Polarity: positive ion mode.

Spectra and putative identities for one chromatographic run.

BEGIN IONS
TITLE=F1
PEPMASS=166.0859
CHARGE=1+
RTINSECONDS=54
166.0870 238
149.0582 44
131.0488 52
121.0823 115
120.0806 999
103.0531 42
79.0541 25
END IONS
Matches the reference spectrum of Phenylalanine. Formula C9H11NO2, ion [M+H]+, structure NC(Cc1ccccc1)C(=O)O.
Fragment ions: 79.0541 C6H7+ (loss of C3H5NO2) | 103.0531 C8H7+ (loss of CH5NO2) | 120.0806 C8H10N+ (loss of CH2O2) | 131.0488 C9H7O+ (loss of H2O + NH3) | 166.0870 C9H12NO2+ precursor

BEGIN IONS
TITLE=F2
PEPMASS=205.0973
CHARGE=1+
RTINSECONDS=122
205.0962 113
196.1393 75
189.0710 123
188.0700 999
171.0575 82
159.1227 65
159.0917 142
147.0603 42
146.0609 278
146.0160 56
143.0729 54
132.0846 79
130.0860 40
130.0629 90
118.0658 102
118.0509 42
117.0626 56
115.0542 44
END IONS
Composition C11H13N2O2+; not identified further. May be an in-source fragment. Confidence 0.98.
Fragment ions: 115.0542 C9H7+ (loss of C2H6N2O2) | 118.0658 C8H8N+ (loss of C3H5NO2) | 159.0917 C10H11N2+ (loss of CH2O2) | 188.0700 C11H10NO2+ (loss of NH3) | 205.0962 C11H13N2O2+ precursor

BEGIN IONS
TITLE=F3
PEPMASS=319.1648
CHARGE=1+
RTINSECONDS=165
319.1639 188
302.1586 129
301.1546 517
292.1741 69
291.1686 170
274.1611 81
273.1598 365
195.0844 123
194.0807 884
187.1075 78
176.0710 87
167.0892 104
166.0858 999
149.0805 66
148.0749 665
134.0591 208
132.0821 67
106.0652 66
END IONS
C17H23N2O4+; most likely C17H22N2O4 as [M+H]+. No structure assigned. Confidence 0.95.
Fragment ions: 106.0652 C7H8N+ | 134.0591 C8H8NO+ | 148.0749 C9H10NO+ | 166.0858 C9H12NO2+ | 176.0710 C10H10NO2+ | 187.1075 C8H15N2O3+ | 194.0807 C10H12NO3+ | 273.1598 C16H21N2O2+ (loss of CH2O2) | 291.1686 C16H23N2O3+ (loss of CO) | 301.1546 C17H21N2O3+ (loss of H2O) | 319.1639 C17H23N2O4+ precursor

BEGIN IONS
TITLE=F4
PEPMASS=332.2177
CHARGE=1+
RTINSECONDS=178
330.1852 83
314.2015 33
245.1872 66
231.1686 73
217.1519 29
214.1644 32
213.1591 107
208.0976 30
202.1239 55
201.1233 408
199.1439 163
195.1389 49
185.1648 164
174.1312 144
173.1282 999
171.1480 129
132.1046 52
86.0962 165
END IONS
C15H30N3O5+; most likely C15H29N3O5 as [M+H]+. No structure assigned. Likely class: Carboxylic acids and derivatives. Confidence 0.92.
Structure candidates for C15H29N3O5 [M+H]+, most likely first: Ser-Leu-Leu, CC(C)CC(NC(=O)C(CC(C)C)NC(=O)C(N)CO)C(=O)O 0.23 | Ser-Leu-Ile, CCC(C)C(NC(=O)C(CC(C)C)NC(=O)C(N)CO)C(=O)O 0.09 | Ser-Ile-Leu, CCC(C)C(NC(=O)C(N)CO)C(=O)NC(CC(C)C)C(=O)O 0.07 | Ser-Ile-Ile, CCC(C)C(NC(=O)C(NC(=O)C(N)CO)C(C)CC)C(=O)O 0.05 | other 0.56
Fragment ions: 86.0962 C5H12N+ | 171.1480 C9H19N2O+ | 173.1282 C8H17N2O2+ | 185.1648 C10H21N2O+ | 199.1439 C10H19N2O2+ | 201.1233 C9H17N2O3+ | 213.1591 C11H21N2O2+

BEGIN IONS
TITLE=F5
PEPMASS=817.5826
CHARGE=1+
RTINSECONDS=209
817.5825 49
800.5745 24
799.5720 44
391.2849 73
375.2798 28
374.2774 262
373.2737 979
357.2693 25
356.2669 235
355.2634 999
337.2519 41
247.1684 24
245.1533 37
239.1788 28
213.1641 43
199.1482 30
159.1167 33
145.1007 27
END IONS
Composition C48H81O10+; not identified further. Likely class: Steroids and steroid derivatives. Confidence 1.00.
Structure candidates for C24H40O5 [2M+H]+, most likely first: cholic acid, CC(CCC(=O)O)C1CCC2C3C(O)CC4CC(O)CCC4(C)C3CC(O)C12C 0.30 | other 0.70
Fragment ions: 213.1641 C16H21+ | 337.2519 C24H33O+ | 355.2634 C24H35O2+ | 373.2737 C24H37O3+ | 391.2849 C24H39O4+ | 799.5720 C48H79O9+ (loss of H2O) | 817.5825 C48H81O10+ precursor

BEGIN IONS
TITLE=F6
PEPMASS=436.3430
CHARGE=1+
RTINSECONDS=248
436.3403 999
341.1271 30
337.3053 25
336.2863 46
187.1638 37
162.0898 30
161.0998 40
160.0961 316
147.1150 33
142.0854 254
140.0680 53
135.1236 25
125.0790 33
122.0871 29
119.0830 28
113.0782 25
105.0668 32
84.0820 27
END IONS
Composition C26H46NO4+; not identified further. Confidence 0.94.
Fragment ions: 142.0854 C7H12NO2+ | 160.0961 C7H14NO3+ | 436.3403 C26H46NO4+ precursor

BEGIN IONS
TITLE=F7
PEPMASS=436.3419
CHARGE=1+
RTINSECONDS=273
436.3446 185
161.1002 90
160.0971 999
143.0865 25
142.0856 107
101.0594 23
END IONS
Composition C26H46NO4+; not identified further. Confidence 0.99.
Fragment ions: 142.0856 C7H12NO2+ | 160.0971 C7H14NO3+ | 436.3446 C26H46NO4+ precursor

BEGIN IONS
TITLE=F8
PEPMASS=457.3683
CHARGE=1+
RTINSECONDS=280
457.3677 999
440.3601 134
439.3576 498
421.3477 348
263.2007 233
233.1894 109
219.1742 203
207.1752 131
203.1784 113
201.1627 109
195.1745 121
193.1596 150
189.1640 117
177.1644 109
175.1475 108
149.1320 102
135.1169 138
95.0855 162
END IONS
C30H49O3+; most likely C30H48O3 as [M+H]+. No structure assigned. Confidence 0.94.
Fragment ions: 95.0855 C7H11+ | 135.1169 C10H15+ | 149.1320 C11H17+ | 175.1475 C13H19+ | 189.1640 C14H21+ | 195.1745 C13H23O+ | 201.1627 C15H21+ | 203.1784 C15H23+ | 219.1742 C15H23O+ | 233.1894 C16H25O+ | 263.2007 C17H27O2+ | 439.3576 C30H47O2+ (loss of H2O) | 457.3677 C30H49O3+ precursor

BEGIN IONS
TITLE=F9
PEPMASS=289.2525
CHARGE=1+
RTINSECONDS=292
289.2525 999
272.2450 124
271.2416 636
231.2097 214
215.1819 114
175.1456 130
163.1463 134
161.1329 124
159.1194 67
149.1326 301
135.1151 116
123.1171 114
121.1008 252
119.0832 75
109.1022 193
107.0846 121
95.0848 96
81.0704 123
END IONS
Composition C20H33O+; not identified further. Likely class: Prenol lipids. Confidence 1.00.
Fragment ions: 81.0704 C6H9+ | 95.0848 C7H11+ | 107.0846 C8H11+ | 121.1008 C9H13+ | 123.1171 C9H15+ | 149.1326 C11H17+ | 161.1329 C12H17+ | 231.2097 C17H27+ (loss of C3H6O) | 271.2416 C20H31+ (loss of H2O) | 289.2525 C20H33O+ precursor

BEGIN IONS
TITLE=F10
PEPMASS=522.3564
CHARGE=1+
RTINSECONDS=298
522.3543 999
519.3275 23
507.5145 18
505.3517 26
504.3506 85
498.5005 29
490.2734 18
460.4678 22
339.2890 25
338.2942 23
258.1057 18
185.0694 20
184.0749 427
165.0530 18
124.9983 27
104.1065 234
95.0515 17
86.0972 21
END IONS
Composition C26H53NO7P+; not identified further. Confidence 1.00.
Fragment ions: 104.1065 C5H14NO+ | 184.0749 C12H10NO+ | 339.2890 C21H39O3+ | 522.3543 C26H53NO7P+ precursor

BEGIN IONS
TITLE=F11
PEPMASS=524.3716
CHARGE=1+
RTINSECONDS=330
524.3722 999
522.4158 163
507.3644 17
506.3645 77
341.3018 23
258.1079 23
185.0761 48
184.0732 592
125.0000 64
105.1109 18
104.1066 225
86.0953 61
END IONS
Level 3: LPC 18:0 | C26H54NO7P | [M+H]+.
Fragment ions: 86.0953 C5H12N+ | 104.1066 C5H14NO+ | 125.0000 C2H6O4P+ | 184.0732 C5H15NO4P+ | 524.3722 C26H55NO7P+ precursor

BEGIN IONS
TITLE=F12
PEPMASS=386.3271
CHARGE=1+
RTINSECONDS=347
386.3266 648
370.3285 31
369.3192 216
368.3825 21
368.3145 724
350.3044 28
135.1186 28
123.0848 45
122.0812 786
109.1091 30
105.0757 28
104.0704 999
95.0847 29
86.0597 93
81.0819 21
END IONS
Composition C22H44NO4+; not identified further. Likely class: Fatty Acyls. Confidence 1.00.
Fragment ions: 86.0597 C4H8NO+ | 104.0704 C4H10NO2+ | 122.0812 C4H12NO3+ | 368.3145 C22H42NO3+ (loss of H2O) | 386.3266 C22H44NO4+ precursor

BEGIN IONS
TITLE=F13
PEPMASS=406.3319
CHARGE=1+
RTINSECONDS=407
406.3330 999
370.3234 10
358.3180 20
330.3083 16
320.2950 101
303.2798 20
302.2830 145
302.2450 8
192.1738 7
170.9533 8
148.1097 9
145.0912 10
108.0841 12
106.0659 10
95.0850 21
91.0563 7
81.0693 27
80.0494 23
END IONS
Composition C25H44NO3+; not identified further. Confidence 0.97.
Fragment ions: 80.0494 C5H6N+ | 81.0693 C6H9+ | 95.0850 C7H11+ | 106.0659 C7H8N+ | 192.1738 C13H22N+ | 302.2830 C21H36N+ | 320.2950 C21H38NO+ (loss of C4H6O2) | 406.3330 C25H44NO3+ precursor

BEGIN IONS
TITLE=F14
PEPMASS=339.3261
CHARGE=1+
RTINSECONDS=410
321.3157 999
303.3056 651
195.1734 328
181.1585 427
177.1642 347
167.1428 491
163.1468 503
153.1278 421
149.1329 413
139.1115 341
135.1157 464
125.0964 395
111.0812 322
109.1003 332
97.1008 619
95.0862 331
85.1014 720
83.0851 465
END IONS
Composition C22H43O2+; not identified further. Confidence 1.00.
Fragment ions: 83.0851 C6H11+ | 85.1014 C6H13+ | 95.0862 C7H11+ | 97.1008 C7H13+ | 109.1003 C8H13+ | 125.0964 C8H13O+ | 135.1157 C10H15+ | 139.1115 C9H15O+ | 149.1329 C11H17+ | 153.1278 C10H17O+ | 163.1468 C12H19+ | 167.1428 C11H19O+ | 177.1642 C13H21+ | 181.1585 C12H21O+ | 195.1734 C13H23O+ | 321.3157 C22H41O+ (loss of H2O)

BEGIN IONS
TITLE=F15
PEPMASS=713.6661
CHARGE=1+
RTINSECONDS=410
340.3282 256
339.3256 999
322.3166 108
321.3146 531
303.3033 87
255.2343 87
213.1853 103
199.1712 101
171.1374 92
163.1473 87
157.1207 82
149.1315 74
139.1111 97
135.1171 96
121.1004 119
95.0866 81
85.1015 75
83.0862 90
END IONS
Composition C44H89O6+; not identified further. Likely class: Fatty Acyls. Confidence 0.97.
Fragment ions: 83.0862 C6H11+ | 85.1015 C6H13+ | 121.1004 C9H13+ | 135.1171 C10H15+ | 139.1111 C9H15O+ | 149.1315 C11H17+ | 163.1473 C12H19+ | 171.1374 C10H19O2+ | 213.1853 C13H25O2+ | 303.3033 C22H39+ | 321.3146 C22H41O+ | 339.3256 C22H43O2+

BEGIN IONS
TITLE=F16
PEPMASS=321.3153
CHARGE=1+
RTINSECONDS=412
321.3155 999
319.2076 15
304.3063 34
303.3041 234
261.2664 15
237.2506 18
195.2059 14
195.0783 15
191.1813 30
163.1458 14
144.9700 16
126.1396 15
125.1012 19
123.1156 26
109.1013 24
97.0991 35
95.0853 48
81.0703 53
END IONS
Composition C22H41O+; not identified further. Confidence 0.92.
Fragment ions: 81.0703 C6H9+ | 95.0853 C7H11+ | 109.1013 C8H13+ | 123.1156 C9H15+ | 303.3041 C22H39+ (loss of H2O) | 321.3155 C22H41O+ precursor

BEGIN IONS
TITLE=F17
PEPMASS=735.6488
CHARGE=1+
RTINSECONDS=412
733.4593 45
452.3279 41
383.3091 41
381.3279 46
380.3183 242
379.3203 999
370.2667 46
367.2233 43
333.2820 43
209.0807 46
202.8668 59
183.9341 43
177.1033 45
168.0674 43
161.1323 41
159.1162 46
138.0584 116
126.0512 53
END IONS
Composition C44H88NaO6+; not identified further. Another ion of the same compound would help confirm this. Confidence 0.95.
Fragment ions: 159.1162 C12H15+ | 161.1323 C12H17+ | 379.3203 C24H43O3+
